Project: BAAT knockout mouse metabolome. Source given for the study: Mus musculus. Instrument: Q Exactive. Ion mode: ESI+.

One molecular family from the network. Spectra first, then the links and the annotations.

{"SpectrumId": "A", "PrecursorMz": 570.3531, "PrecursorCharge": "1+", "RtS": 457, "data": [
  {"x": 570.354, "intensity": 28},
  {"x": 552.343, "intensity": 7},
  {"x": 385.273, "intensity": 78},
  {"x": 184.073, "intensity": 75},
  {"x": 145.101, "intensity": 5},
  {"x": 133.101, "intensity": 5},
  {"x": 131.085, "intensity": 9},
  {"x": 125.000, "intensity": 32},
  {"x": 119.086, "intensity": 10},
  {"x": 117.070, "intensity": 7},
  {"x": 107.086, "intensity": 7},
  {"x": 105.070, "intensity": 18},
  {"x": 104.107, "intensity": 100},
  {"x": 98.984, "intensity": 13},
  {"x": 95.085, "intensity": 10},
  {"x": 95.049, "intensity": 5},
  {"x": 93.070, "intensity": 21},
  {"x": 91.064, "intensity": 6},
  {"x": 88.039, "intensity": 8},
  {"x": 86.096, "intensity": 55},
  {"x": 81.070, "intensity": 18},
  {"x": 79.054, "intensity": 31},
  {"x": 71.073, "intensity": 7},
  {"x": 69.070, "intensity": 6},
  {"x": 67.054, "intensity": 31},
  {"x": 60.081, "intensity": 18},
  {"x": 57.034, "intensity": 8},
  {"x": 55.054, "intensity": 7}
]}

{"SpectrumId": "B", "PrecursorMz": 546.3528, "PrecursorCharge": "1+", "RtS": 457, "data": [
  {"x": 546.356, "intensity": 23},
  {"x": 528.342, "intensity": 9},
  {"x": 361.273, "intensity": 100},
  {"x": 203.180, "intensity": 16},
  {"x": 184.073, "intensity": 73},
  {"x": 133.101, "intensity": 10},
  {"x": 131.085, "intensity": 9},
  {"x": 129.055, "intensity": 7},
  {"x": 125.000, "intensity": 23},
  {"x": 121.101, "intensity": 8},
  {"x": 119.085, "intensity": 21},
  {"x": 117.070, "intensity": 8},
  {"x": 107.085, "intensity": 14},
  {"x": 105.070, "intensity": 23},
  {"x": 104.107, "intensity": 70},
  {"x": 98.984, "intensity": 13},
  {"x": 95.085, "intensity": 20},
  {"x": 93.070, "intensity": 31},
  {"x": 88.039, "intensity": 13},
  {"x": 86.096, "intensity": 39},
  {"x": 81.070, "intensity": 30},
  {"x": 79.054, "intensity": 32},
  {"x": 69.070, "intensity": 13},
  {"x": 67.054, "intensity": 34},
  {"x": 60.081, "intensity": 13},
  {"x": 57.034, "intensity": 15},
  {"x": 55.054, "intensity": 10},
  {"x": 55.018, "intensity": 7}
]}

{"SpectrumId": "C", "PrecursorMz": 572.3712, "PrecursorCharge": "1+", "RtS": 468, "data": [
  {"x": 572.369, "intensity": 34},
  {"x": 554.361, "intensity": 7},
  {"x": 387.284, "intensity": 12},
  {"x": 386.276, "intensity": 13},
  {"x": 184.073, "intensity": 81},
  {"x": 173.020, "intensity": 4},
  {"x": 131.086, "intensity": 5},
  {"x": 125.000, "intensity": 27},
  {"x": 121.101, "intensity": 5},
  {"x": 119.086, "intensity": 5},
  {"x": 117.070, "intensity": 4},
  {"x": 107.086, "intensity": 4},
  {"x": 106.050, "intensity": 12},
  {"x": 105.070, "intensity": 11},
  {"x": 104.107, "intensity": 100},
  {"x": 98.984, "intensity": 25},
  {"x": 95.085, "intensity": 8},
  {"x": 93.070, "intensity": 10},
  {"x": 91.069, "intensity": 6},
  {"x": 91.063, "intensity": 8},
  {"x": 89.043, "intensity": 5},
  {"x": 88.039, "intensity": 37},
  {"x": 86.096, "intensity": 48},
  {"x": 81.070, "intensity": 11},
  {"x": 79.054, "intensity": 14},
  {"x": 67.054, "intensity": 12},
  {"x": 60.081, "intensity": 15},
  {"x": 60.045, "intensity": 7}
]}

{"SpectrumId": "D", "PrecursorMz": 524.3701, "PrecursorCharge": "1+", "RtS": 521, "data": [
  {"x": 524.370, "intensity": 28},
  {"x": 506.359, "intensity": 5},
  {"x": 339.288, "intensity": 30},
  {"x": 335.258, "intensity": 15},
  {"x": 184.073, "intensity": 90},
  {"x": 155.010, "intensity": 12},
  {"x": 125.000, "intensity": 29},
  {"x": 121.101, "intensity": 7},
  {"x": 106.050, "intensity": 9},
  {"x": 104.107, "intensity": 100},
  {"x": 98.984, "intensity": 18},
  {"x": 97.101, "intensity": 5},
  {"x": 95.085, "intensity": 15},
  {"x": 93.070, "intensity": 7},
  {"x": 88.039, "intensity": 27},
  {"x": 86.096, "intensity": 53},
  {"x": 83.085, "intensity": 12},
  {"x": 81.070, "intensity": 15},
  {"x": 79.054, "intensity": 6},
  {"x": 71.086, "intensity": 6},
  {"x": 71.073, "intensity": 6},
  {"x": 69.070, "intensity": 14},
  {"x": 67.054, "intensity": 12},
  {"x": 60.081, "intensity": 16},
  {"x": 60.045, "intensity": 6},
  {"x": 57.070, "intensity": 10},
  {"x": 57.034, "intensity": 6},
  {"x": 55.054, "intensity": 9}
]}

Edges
B to A: +24.000, +C2
A to C: +2.018, +H2
D to C: +48.001, +C4

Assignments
A: Level 3: LPC 22:5 | C30H52NO7P | [M+H]+.
B: lysophosphatidylcholine; LPC 20:3; C28H52NO7P; [M+H]+.
C: LPC 22:4, C30H54NO7P, [M+H]+; lysophosphatidylcholine by its class-specific fragments. Double-bond position and branching are not determined.
D: Peaks explained: 339.288 C21H39O3+, 184.073 C5H15NO4P+, 104.107 C5H14NO+, 86.096 C5H12N+. Fragments are those of a lysophosphatidylcholine. Mass fits LPC 18:0, C26H54NO7P, as [M+H]+. Branching and the place of the chain on the backbone are not determined.
